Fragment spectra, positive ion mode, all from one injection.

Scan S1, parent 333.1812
333.1803 (28) precursor;
302.1630 (10) C17H22N2O3+•;
301.1573 (6);
258.1668 (7);
257.1630 (13) C16H21N2O+;
245.1275 (9) C14H17N2O2+;
227.1146 (6);
150.0617 (20);
149.0587 (100) C9H9O2+;
105.0312 (7)
Annotation: The ion is C18H25N2O4+. Observed at 3.6 min.

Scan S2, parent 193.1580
193.1606 (42);
175.1490 (62);
149.1302 (5);
137.0950 (7) C9H13O+;
136.1215 (7);
135.1156 (100) C10H15+;
133.0989 (10);
119.0807 (12);
107.0848 (15) C8H11+;
93.0752 (5)
Annotation: The ion is C13H21O+. Observed at 3.8 min.
Chance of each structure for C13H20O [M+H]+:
44% Ionone, CC(=O)C=CC1C(C)=CCCC1(C)C
5% 1-(3-methyl-6-prop-1-en-2-ylcyclohex-2-en-1-yl)propan-2-one, C=C(C)C1CCC(C)=CC1CC(C)=O
51% something else

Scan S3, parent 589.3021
589.3004 (99) precursor;
467.2365 (28);
466.2319 (100) C26H32N3O5+;
465.2231 (50) C28H33O6+;
464.2157 (42) C26H30N3O5+;
406.2137 (18);
348.2028 (17) C19H28N2O4+•;
346.1906 (35) C22H24N3O+;
333.1830 (34) C23H25O2+;
299.1379 (50) C17H19N2O3+
Annotation: Likely formula C33H40N4O6 ([M+H]+, ion C33H41N4O6+). Observed at 4.0 min.
Chance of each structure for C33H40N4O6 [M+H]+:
12% CC=C1C(=CC2=NC(=Cc3[nH]c(CC4NC(=O)C(CC)=C4C)c(C)c3CCC(=O)O)C(CCC(=O)O)=C2C)NC(=O)C1C (in silico)
88% something else

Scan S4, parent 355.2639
355.2622 (100) precursor;
337.2480 (8);
310.2557 (9);
309.2566 (50) C23H33+;
245.1523 (5) C16H21O2+;
191.0733 (6);
185.1321 (6) C14H17+;
161.1334 (6);
149.1319 (14) C11H17+;
145.1026 (22)
Annotation: The ion is C24H35O2+. Possibly formed in the source. Observed at 4.9 min.

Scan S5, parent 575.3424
557.3294 (88) C29H49O10+;
539.3187 (46) C29H47O9+;
415.2309 (80) C21H35O8+;
387.2388 (100) C20H35O7+;
369.2262 (49) C20H33O6+;
337.1040 (69);
227.1274 (95) C12H19O4+;
189.1124 (45) C9H17O4+;
171.0996 (41);
125.0966 (48) C8H13O+
Annotation: Likely formula C29H50O11 ([M+H]+, ion C29H51O11+). Observed at 5.0 min.

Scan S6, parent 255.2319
255.2305 (33) precursor;
237.2193 (100) C16H29O+;
220.2164 (32);
219.2105 (80) C16H27+;
157.1257 (28);
153.1287 (42);
139.1121 (40) C9H15O+;
125.0965 (35) C8H13O+;
97.1011 (58) C7H13+;
85.1005 (33) C6H13+
Annotation: The ion is C16H31O2+. Observed at 7.0 min.

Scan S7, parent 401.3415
399.3494 (10);
399.3152 (19);
381.3128 (17);
284.2847 (6);
193.1222 (6) C12H17O2+;
191.0985 (6);
177.0920 (20);
140.0678 (8);
138.0591 (8);
137.0591 (100) C8H9O2+
Annotation: The ion is C27H45O2+. Observed at 7.5 min.
Chance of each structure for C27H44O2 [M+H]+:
5% CC(=CCCC1(C)CCc2cc(O)cc(C)c2O1)CCCC(C)CCCC(C)C
4% CC(C)=CCCC(C)CCCC(C)CCCC1(C)CCc2cc(O)cc(C)c2O1
4% CC(=CCCC(C)CCCC1(C)CCc2cc(O)cc(C)c2O1)CCCC(C)C
87% something else

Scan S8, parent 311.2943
311.2930 (100) precursor;
270.2787 (37);
265.2513 (85) C18H33O+;
248.2464 (20);
247.2420 (72) C18H31+;
149.1327 (22) C11H17+;
135.1158 (37) C10H15+;
121.0998 (30) C9H13+;
109.1008 (22) C8H13+;
97.0999 (28) C7H13+
Annotation: The ion is C20H39O2+. Class: Fatty Acyls. Possibly formed in the source. Observed at 7.6 min.

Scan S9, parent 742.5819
726.5760 (7);
725.5724 (30);
724.5731 (34) C42H78NO8+;
563.5253 (13);
562.5181 (32) C36H68NO3+;
544.5104 (15);
280.2612 (13) C18H34NO+;
263.2566 (13);
262.2527 (100) C18H32N+;
250.2513 (16) C17H32N+
Annotation: The ion is C42H80NO9+. Observed at 9.0 min.

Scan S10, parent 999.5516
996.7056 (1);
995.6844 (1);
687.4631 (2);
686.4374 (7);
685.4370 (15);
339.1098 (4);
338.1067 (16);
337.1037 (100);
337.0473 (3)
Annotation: Unassigned. Observed at 10.3 min.

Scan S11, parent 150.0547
132.9967 (5);
132.0065 (5);
106.0349 (11);
105.0329 (100) C7H5O+;
105.0103 (6)
Annotation: The ion is C8H8NO2+. Observed at 13.0 min.

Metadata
Organism: Homo sapiens
Acquired on: maXis
Preparation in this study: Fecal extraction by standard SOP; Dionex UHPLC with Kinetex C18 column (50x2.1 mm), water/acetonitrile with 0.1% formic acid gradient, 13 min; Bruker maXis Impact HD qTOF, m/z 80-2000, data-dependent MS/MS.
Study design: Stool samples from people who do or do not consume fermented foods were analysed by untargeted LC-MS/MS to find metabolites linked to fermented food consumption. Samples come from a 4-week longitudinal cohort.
Material: feces
Dataset: Danone fermentation study
